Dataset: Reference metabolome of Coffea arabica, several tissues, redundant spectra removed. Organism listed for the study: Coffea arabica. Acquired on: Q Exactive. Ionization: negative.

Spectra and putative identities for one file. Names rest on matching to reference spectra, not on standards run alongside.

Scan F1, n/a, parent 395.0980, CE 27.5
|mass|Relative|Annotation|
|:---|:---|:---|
|59.014|1.000|C2H3O2-|
|71.014|0.033||
|72.993|0.084|C2HO3-|
|85.029|0.025||
|93.035|0.054|C6H5O-|
|101.024|0.021||
|111.045|0.033||
|134.047|0.035||
|135.045|0.048|C8H7O2-|
|155.035|0.037||
|161.025|0.035||
|173.045|0.180|C7H9O5-|
|179.035|0.038||
|191.056|0.078|C7H11O6-|
|233.066|0.790|C9H13O7- loss of C9H6O3|
|234.070|0.038||
What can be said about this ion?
C18H19O10-; most likely C18H20O10 as [M-H]-. No structure assigned. Likely class: Organooxygen compounds. Estimated probability 0.98.
Ranked candidates for C18H20O10 [M-H]-: CC(=O)OC1C(O)CC(O)(C(=O)O)CC1OC(=O)C=Cc1ccc(O)c(O)c1, p=0.10 | CC(=O)OC1(C(=O)O)CC(O)C(OC(=O)C=Cc2ccc(O)c(O)c2)C(O)C1, p=0.03 | not listed, p=0.87

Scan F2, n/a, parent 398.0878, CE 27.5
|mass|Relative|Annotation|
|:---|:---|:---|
|79.957|0.098||
|109.029|0.179|C6H5O2-|
|123.045|0.186|C7H7O2-|
|151.040|0.119|C8H7O3-|
|161.024|0.140|C9H5O3-|
|175.040|0.070|C10H7O3-|
|189.019|0.263||
|190.027|0.105|C10H6O4-•|
|191.035|0.226|C10H7O4-|
|191.056|0.161||
|193.050|0.086|C10H9O4-|
|203.035|0.281|C11H7O4- loss of C9H9NO4|
|204.044|0.088|C11H8O4-•|
|205.050|0.435|C11H9O4- loss of C9H7NO4|
|216.006|0.088||
|231.029|0.260|C12H7O5- loss of C8H9NO3|
|246.054|0.072||
|355.082|0.809|C19H15O7- loss of HNCO|
|355.151|0.126||
|356.085|0.086||
|381.061|0.188|C20H13O8- loss of NH3|
|398.088|1.000|C20H16NO8- precursor|
Annotation?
C20H16NO8-; most likely C20H17NO8 as [M-H]-. No structure assigned. Estimated probability 0.98.

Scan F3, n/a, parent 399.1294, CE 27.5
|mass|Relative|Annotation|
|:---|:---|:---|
|59.014|0.322|C2H3O2-|
|68.998|0.072|C3HO2-|
|71.014|0.387|C3H3O2-|
|79.957|0.175||
|85.029|0.507|C4H5O2-|
|87.009|0.161|C3H3O3-|
|91.055|0.699|C7H7-|
|93.035|0.092|C6H5O-|
|95.014|0.096|C5H3O2-|
|96.960|0.795||
|111.009|0.072|C5H3O3-|
|113.024|0.565|C5H5O3-|
|117.035|0.178|C8H5O-|
|135.045|0.719|C8H7O2-|
|171.103|0.178|C9H15O3-|
|191.056|0.401|C7H11O6-|
|205.071|0.185|C8H13O6- loss of C10H10O4|
|249.061|0.082|C9H13O8- loss of C9H10O2|
|263.077|0.469|C10H15O8- loss of C8H8O2|
|281.087|1.000|C10H17O9- loss of C8H6O|
|319.212|0.079||
|399.129|0.658|C18H23O10- precursor|
Best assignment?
The ion is C18H23O10-. Estimated probability 0.97.

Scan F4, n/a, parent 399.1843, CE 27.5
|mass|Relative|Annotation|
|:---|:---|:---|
|79.957|0.071||
|95.952|0.024||
|96.960|0.006|HO4S-|
|341.142|0.005||
|381.173|0.023||
|399.184|1.000|C20H31O6S- precursor|
Identity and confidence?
The ion is C20H31O6S-. Estimated probability 0.91.

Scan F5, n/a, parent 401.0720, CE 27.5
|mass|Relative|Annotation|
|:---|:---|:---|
|59.014|0.218|C2H3O2-|
|71.014|0.229|C3H3O2-|
|75.009|0.153|C2H3O3-|
|85.029|0.239|C4H5O2-|
|87.008|0.088|C3H3O3-|
|89.024|0.095|C3H5O3-|
|93.034|0.115|C6H5O-|
|95.014|0.066|C5H3O2-|
|99.009|0.084|C4H3O3-|
|107.050|0.090|C7H7O-|
|108.022|1.000|C6H4O2-•|
|109.030|0.363|C6H5O2-|
|113.024|0.234|C5H5O3-|
|151.040|0.162|C8H7O3-|
|152.011|0.663|C7H4O4-•|
|153.019|0.228|C7H5O4-|
|173.045|0.073|C7H9O5-|
|191.056|0.426|C7H11O6-|
|249.061|0.204|C9H13O8- loss of C7H4O4|
|267.072|0.357||
|357.082|0.859|C15H17O10- loss of CO2|
|358.085|0.066||
Identity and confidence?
C16H17O12-; most likely C16H18O12 as [M-H]-. No structure assigned. Estimated probability 0.96.
Ranked candidates for C16H18O12 [M-H]-: O=C(O)CC(=O)OCC1OC(Oc2ccc(O)c(C(=O)O)c2)C(O)C(O)C1O (in silico), p=0.11 | O=C(O)CC(=O)OCC1OC(Oc2ccc(O)cc2C(=O)O)C(O)C(O)C1O (in silico), p=0.03 | not listed, p=0.86

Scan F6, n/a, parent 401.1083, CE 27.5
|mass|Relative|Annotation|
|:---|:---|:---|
|59.014|0.161|C2H3O2-|
|71.014|0.168|C3H3O2-|
|87.009|0.435|C3H3O3-|
|89.024|0.134|C3H5O3-|
|101.024|0.081|C4H5O3-|
|161.024|0.088|C9H5O3-|
|163.040|0.175|C9H7O3-|
|164.048|0.146|C9H8O3-•|
|176.048|0.132|C10H8O3-•|
|178.063|0.140|C10H10O3-•|
|179.035|0.094|C9H7O4-|
|179.071|0.244|C10H11O3-|
|191.035|0.182|C10H7O4-|
|191.056|0.112|C7H11O6-|
|205.051|0.080|C11H9O4- loss of C6H12O7|
|262.048|0.097||
|265.071|0.474||
|277.072|0.243|C14H13O6- loss of C3H8O5|
|295.082|0.583|C14H15O7- loss of C3H6O4|
|341.108|0.193||
|355.103|0.194||
|401.108|1.000|C17H21O11- precursor|
Annotation?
The ion is C17H21O11-. Estimated probability 0.98.

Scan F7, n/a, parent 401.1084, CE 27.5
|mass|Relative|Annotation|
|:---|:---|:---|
|59.014|0.136|C2H3O2-|
|69.891|0.052||
|71.014|0.167|C3H3O2-|
|72.993|0.032|C2HO3-|
|75.009|0.164|C2H3O3-|
|85.029|0.213|C4H5O2-|
|87.009|0.082|C3H3O3-|
|89.024|0.054|C3H5O3-|
|93.035|0.028|C6H5O-|
|95.014|0.050|C5H3O2-|
|99.009|0.091|C4H3O3-|
|106.042|0.032||
|107.050|0.104|C7H7O-|
|113.024|0.284|C5H5O3-|
|123.045|0.039|C7H7O2-|
|133.030|0.076|C8H5O2-|
|151.040|0.187|C8H7O3-|
|175.024|0.030|C6H7O6-|
|191.056|0.053|C7H11O6-|
|249.061|0.215|C9H13O8- loss of C8H8O3|
|267.072|0.446|C9H15O9- loss of C8H6O2|
|401.108|1.000|C17H21O11- precursor|
Which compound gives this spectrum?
The ion is C17H21O11-. Likely class: Organooxygen compounds. Estimated probability 1.00.

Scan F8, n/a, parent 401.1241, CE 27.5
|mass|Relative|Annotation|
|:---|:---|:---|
|97.029|0.094|C5H5O2-|
|109.029|0.299|C6H5O2-|
|123.045|0.210|C7H7O2-|
|125.024|0.204|C6H5O3-|
|135.045|0.090|C8H7O2-|
|137.024|0.150|C7H5O3-|
|139.040|0.052|C7H7O3-|
|149.024|0.069|C8H5O3-|
|151.040|0.127|C8H7O3-|
|161.060|0.069|C10H9O2-|
|165.019|0.076|C8H5O4-|
|179.035|0.106|C9H7O4-|
|187.040|0.070|C11H7O3-|
|188.048|0.059||
|191.056|0.110|C7H11O6-|
|195.066|0.098|C10H11O4-|
|203.071|0.188|C12H11O3- loss of C9H10O5|
|205.050|0.137|C11H9O4- loss of C10H12O4|
|245.081|0.264|C14H13O4- loss of C7H8O4|
|289.072|1.000|C15H13O6- loss of C6H8O2|
|290.075|0.095||
|401.124|0.626|C21H21O8- precursor|
Annotation?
C21H21O8-; most likely C21H22O8 as [M-H]-. No structure assigned. Likely class: Flavonoids. Estimated probability 0.99.

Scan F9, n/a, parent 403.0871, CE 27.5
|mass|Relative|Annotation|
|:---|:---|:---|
|59.014|0.060|C2H3O2-|
|67.019|0.106|C4H3O-|
|72.993|0.484|C2HO3-|
|85.029|0.124|C4H5O2-|
|87.009|0.123|C3H3O3-|
|93.035|0.651|C6H5O-|
|96.960|0.142||
|109.030|0.066|C6H5O2-|
|111.045|0.078|C6H7O2-|
|121.029|0.052|C7H5O2-|
|124.016|0.051||
|136.017|0.068||
|137.024|0.759|C7H5O3-|
|138.028|0.044||
|139.040|0.069|C7H7O3-|
|149.024|0.118|C8H5O3-|
|167.035|0.079|C8H7O4-|
|173.045|0.712|C7H9O5-|
|191.056|1.000|C7H11O6-|
|192.059|0.065||
|193.014|0.067|C9H5O5-|
|247.046|0.248|C9H11O8- loss of C7H8O4|
Annotation?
C16H19O12-; most likely C16H20O12 as [M-H]-. No structure assigned. Likely class: Organooxygen compounds. Estimated probability 0.99.

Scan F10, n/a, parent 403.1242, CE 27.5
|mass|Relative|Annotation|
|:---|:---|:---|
|59.014|0.853|C2H3O2-|
|61.988|0.178||
|67.019|0.251|C4H3O-|
|68.998|0.182|C3HO2-|
|71.014|0.314|C3H3O2-|
|89.024|0.289|C3H5O3-|
|93.035|0.151|C6H5O-|
|96.960|0.852||
|101.024|0.609|C4H5O3-|
|109.030|0.175|C6H5O2-|
|121.029|0.212|C7H5O2-|
|123.009|1.000||
|124.017|0.267|C6H4O3-•|
|127.040|0.993|C6H7O3-|
|137.025|0.151|C7H5O3-|
|138.032|0.587|C7H6O3-•|
|139.040|0.758|C7H7O3-|
|191.056|0.213|C7H11O6-|
|193.050|0.152|C10H9O4-|
|223.061|0.178|C11H11O5- loss of C6H12O6|
|241.071|0.531|C11H13O6- loss of C6H10O5|
|343.103|0.221|C15H19O9- loss of C2H4O2|
What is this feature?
The ion is C17H23O11-. Estimated probability 0.97.

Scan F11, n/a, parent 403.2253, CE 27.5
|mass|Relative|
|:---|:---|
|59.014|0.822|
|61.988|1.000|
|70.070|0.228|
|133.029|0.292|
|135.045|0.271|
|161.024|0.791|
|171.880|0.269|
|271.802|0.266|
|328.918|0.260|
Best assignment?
No annotation.

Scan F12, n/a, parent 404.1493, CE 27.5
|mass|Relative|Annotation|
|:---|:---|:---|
|58.030|0.096|C2H4NO-|
|74.025|0.211|C2H4NO2-|
|86.025|0.088|C3H4NO2-|
|87.056|0.053|C3H7N2O-|
|99.056|0.167|C4H7N2O-|
|127.051|0.038||
|128.035|0.510|C5H6NO3-|
|135.056|0.050|C7H7N2O-|
|141.067|0.048|C6H9N2O2-|
|143.046|0.756|C5H7N2O3-|
|146.046|0.069|C5H8NO4-|
|153.067|0.050|C7H9N2O2-|
|160.007|0.196|C5H6NO3S-|
|167.046|0.063|C7H7N2O3-|
|177.034|0.078||
|179.046|0.123|C8H7N2O3-|
|210.088|0.120|C9H12N3O3- loss of C7H14O4S|
|254.078|0.208|C10H12N3O5- loss of C6H14O2S|
|272.089|0.319|C10H14N3O6- loss of C6H12OS|
|288.066|0.117|C10H14N3O5S- loss of C6H12O2|
|306.076|1.000|C10H16N3O6S- loss of C6H10O|
|307.079|0.073||
Which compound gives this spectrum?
C16H26N3O7S-; most likely C16H27N3O7S as [M-H]-. No structure assigned. Likely class: Carboxylic acids and derivatives. Estimated probability 0.98.
Ranked candidates for C16H27N3O7S [M-H]-: CCCC(CC=O)SCC(NC(=O)CCC(N)C(=O)O)C(=O)NCC(=O)O, p=0.20 | not listed, p=0.80

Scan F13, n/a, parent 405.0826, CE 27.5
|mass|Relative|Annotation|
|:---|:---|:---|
|59.014|0.071|C2H3O2-|
|71.014|0.049|C3H3O2-|
|74.025|0.025||
|85.029|0.123|C4H5O2-|
|87.009|0.051|C3H3O3-|
|93.035|0.136|C6H5O-|
|116.928|0.035||
|127.040|0.034||
|128.035|0.057||
|143.046|0.081||
|144.050|0.033||
|159.045|0.046|C10H7O2-|
|173.046|0.036||
|187.040|0.402|C11H7O3-|
|188.043|0.026||
|191.056|0.895|C7H11O6-|
|192.060|0.042||
|231.030|1.000|C12H7O5- loss of C7H10O5|
|232.033|0.065||
|306.076|0.041||
|307.078|0.076||
|405.083|0.703|C19H17O10- precursor|
Annotation?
C19H17O10-; most likely C19H18O10 as [M-H]-. No structure assigned. Estimated probability 0.93.
Ranked candidates for C19H18O10 [M-H]-: O=C(C=Cc1cc2ccc(=O)oc2cc1O)OC1CC(O)(C(=O)O)CC(O)C1O (in silico), p=0.12 | not listed, p=0.88

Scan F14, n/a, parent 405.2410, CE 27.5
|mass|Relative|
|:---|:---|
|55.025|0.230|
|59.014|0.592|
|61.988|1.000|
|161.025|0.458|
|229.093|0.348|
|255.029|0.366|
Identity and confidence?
Not annotated.

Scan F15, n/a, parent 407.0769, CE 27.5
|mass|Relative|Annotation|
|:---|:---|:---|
|59.014|0.047|C2H3O2-|
|109.029|0.053|C6H5O2-|
|123.045|0.055|C7H7O2-|
|151.040|0.033|C8H7O3-|
|175.040|0.023||
|191.056|0.033||
|199.040|0.037|C12H7O3-|
|213.055|0.066|C13H9O3- loss of C9H6O5|
|214.027|0.031||
|227.035|0.154|C13H7O4- loss of C9H8O4|
|228.042|0.081||
|243.030|0.138|C13H7O5- loss of C9H8O3|
|255.030|0.671||
|256.037|0.232||
|257.045|0.125|C14H9O5- loss of C8H6O3|
|269.045|0.056|C15H9O5- loss of C7H6O3|
|282.017|0.037||
|283.025|0.091||
|284.031|0.023||
|285.040|0.141|C15H9O6- loss of C7H6O2|
|297.040|0.050|C16H9O6- loss of C6H6O2|
|407.077|1.000|C22H15O8- precursor|
Which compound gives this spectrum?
C22H15O8-; most likely C22H16O8 as [M-H]-. No structure assigned. Estimated probability 0.99.

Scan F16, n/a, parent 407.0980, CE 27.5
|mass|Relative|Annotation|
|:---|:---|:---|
|65.003|0.047|C4HO-|
|93.035|0.143|C6H5O- (*c1ccc(O)cc1)|
|97.030|0.076|C5H5O2-|
|117.035|0.124|C8H5O-|
|121.030|0.065|C7H5O2- (*C(=O)c1ccc(O)cc1)|
|125.024|0.177|C6H5O3-|
|135.045|0.053|C8H7O2-|
|137.024|0.054|C7H5O3-|
|149.024|0.046|C8H5O3-|
|151.004|0.090||
|161.024|0.109|C9H5O3-|
|165.019|0.071|C8H5O4-|
|167.035|0.062|C8H7O4-|
|193.014|0.120|C9H5O5-|
|201.056|0.056|C12H9O3-|
|215.071|0.044|C13H11O3- loss of C6H8O7|
|245.045|0.135|C13H9O5- (*c1c(O)cc(O)c(C(=O)c2ccc(O)cc2)c1O)|
|257.045|0.044||
|287.056|1.000|C15H11O6- loss of C4H8O4|
|288.059|0.087||
|317.066|0.270||
|407.098|0.047|C19H19O10- precursor|
Which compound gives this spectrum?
Level 2: 1,5-anhydro-1-[2,4,6-trihydroxy-3-(4-hydroxybenzoyl)phenyl]-d-glucitol | C19H20O10 | [M-H]- | O=C(c1ccc(O)cc1)c1c(O)cc(O)c(C2OC(CO)C(O)C(O)C2O)c1O. Class: Organic oxygen compounds > Organooxygen compounds.

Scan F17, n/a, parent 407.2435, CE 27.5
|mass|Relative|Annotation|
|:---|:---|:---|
|59.014|0.055|C2H3O2-|
|61.988|0.026||
|69.946|0.016||
|255.029|0.021||
|256.037|0.009||
|313.181|0.020|C20H25O3- loss of C3H10O3|
|329.212|0.332|C21H29O3- loss of C2H6O3|
|330.216|0.034||
|345.243|0.369|C22H33O3- loss of CH2O3|
|346.246|0.050||
|347.186|0.024||
|363.254|0.085|C22H35O4- loss of CO2|
|364.257|0.008||
|389.233|0.046|C23H33O5- loss of H2O|
|407.243|1.000|C23H35O6- precursor|
Which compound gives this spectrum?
The ion is C23H35O6-. Estimated probability 0.97.

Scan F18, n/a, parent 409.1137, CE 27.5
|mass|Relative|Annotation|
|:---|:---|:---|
|59.014|0.929|C2H3O2-|
|71.014|0.034||
|85.029|0.046|C4H5O2-|
|87.009|0.035||
|93.035|0.361|C6H5O-|
|109.029|0.027||
|111.045|0.044|C6H7O2-|
|133.029|0.044|C8H5O2-|
|134.037|0.312|C8H6O2-•|
|137.024|0.267|C7H5O3-|
|149.060|0.055|C9H9O2-|
|155.035|0.107|C7H7O4-|
|160.017|0.128||
|173.045|0.865|C7H9O5-|
|174.049|0.037||
|175.040|0.132|C10H7O3-|
|191.056|0.462|C7H11O6-|
|193.050|0.228|C10H9O4-|
|233.066|1.000|C9H13O7- loss of C10H8O3|
|234.070|0.043||
|349.092|0.324||
|409.113|0.052|C19H21O10- precursor|
Which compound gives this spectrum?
The ion is C19H21O10-. Likely class: Organooxygen compounds. Estimated probability 1.00.

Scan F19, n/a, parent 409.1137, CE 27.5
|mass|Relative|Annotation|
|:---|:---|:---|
|59.014|1.000|C2H3O2-|
|71.014|0.039||
|85.029|0.059|C4H5O2-|
|93.034|0.323|C6H5O-|
|111.045|0.084|C6H7O2-|
|132.021|0.047||
|133.029|0.039||
|134.037|0.543|C8H6O2-•|
|137.024|0.132|C7H5O3-|
|149.061|0.091|C9H9O2-|
|155.035|0.103|C7H7O4-|
|160.016|0.255||
|173.045|0.758|C7H9O5-|
|175.040|0.227|C10H7O3-|
|191.056|0.987|C7H11O6-|
|193.050|0.391|C10H9O4-|
|217.050|0.050|C12H9O4- loss of C7H12O6|
|233.066|0.813|C9H13O7- loss of C10H8O3|
|234.070|0.053||
|349.092|0.634||
|350.096|0.042||
|409.115|0.054|C19H21O10- precursor|
Which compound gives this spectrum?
The ion is C19H21O10-. Estimated probability 1.00.

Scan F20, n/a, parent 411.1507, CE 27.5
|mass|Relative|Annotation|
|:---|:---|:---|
|59.014|0.650|C2H3O2-|
|61.988|0.115||
|71.014|0.197|C3H3O2-|
|85.029|0.081|C4H5O2-|
|85.066|1.000|C5H9O-|
|87.009|0.165|C3H3O3-|
|87.045|0.453|C4H7O2-|
|89.024|0.146|C3H5O3-|
|93.034|0.074|C6H5O-|
|96.960|0.070||
|101.024|0.124|C4H5O3-|
|113.024|0.147|C5H5O3-|
|113.061|0.161|C6H9O2-|
|119.035|0.081|C4H7O4-|
|125.024|0.068|C6H5O3-|
|129.056|0.199|C6H9O3-|
|135.045|0.071|C8H7O2-|
|161.045|0.081|C6H9O5-|
|173.045|0.082|C7H9O5-|
|189.077|0.346|C8H13O5-|
|191.056|0.256|C7H11O6-|
|240.074|0.166||
Annotation?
Tentative composition C16H27O12-. Estimated probability 0.82.

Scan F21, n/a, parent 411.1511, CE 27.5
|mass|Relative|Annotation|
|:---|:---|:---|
|59.014|0.708|C2H3O2-|
|61.988|0.288||
|71.014|0.181|C3H3O2-|
|85.029|0.108|C4H5O2-|
|85.066|1.000|C5H9O-|
|87.009|0.188|C3H3O3-|
|87.045|0.451|C4H7O2-|
|89.024|0.154|C3H5O3-|
|93.034|0.080|C6H5O-|
|96.960|0.099||
|101.024|0.139|C4H5O3-|
|113.024|0.146|C5H5O3-|
|113.061|0.179|C6H9O2-|
|119.035|0.073|C4H7O4-|
|125.025|0.055|C6H5O3-|
|129.056|0.163|C6H9O3-|
|149.024|0.057|C8H5O3-|
|161.045|0.076|C6H9O5-|
|173.045|0.070|C7H9O5-|
|189.077|0.341|C8H13O5-|
|191.056|0.236|C7H11O6-|
|240.075|0.138||
Annotation?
Tentative composition C16H27O12-. Estimated probability 0.82.

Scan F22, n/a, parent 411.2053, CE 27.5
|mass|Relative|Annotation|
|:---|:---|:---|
|59.014|0.167|C2H3O2-|
|79.957|0.021||
|96.960|1.000|HO4S-|
|331.248|0.058||
|349.205|0.043||
|351.184|0.035||
|411.206|0.597|C18H35O8S- precursor|
What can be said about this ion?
The ion is C18H35O8S-. Estimated probability 0.94.

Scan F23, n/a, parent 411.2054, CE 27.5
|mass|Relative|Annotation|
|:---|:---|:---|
|59.014|0.156|C2H3O2-|
|79.957|0.020||
|96.960|1.000|HO4S-|
|237.077|0.020||
|331.249|0.054|C18H35O5- loss of SO3|
|349.205|0.039||
|351.184|0.030||
|411.206|0.588|C18H35O8S- precursor|
What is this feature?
The ion is C18H35O8S-. Estimated probability 0.94.

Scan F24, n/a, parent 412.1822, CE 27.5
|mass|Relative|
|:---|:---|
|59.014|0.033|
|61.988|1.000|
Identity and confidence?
Precursor ion composition C16H30NO11-; no structure assigned.

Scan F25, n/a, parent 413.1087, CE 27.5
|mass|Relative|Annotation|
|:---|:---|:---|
|59.014|0.359|C2H3O2-|
|61.988|0.175||
|71.014|0.022||
|72.993|0.023||
|75.009|0.033||
|104.027|0.036||
|148.017|0.076||
|176.011|0.671||
|177.015|0.033||
|179.056|0.071|C6H11O6-|
|191.035|1.000|C10H7O4-|
|192.038|0.057||
|267.073|0.028||
Identity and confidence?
The ion is C18H21O11-. Estimated probability 1.00.
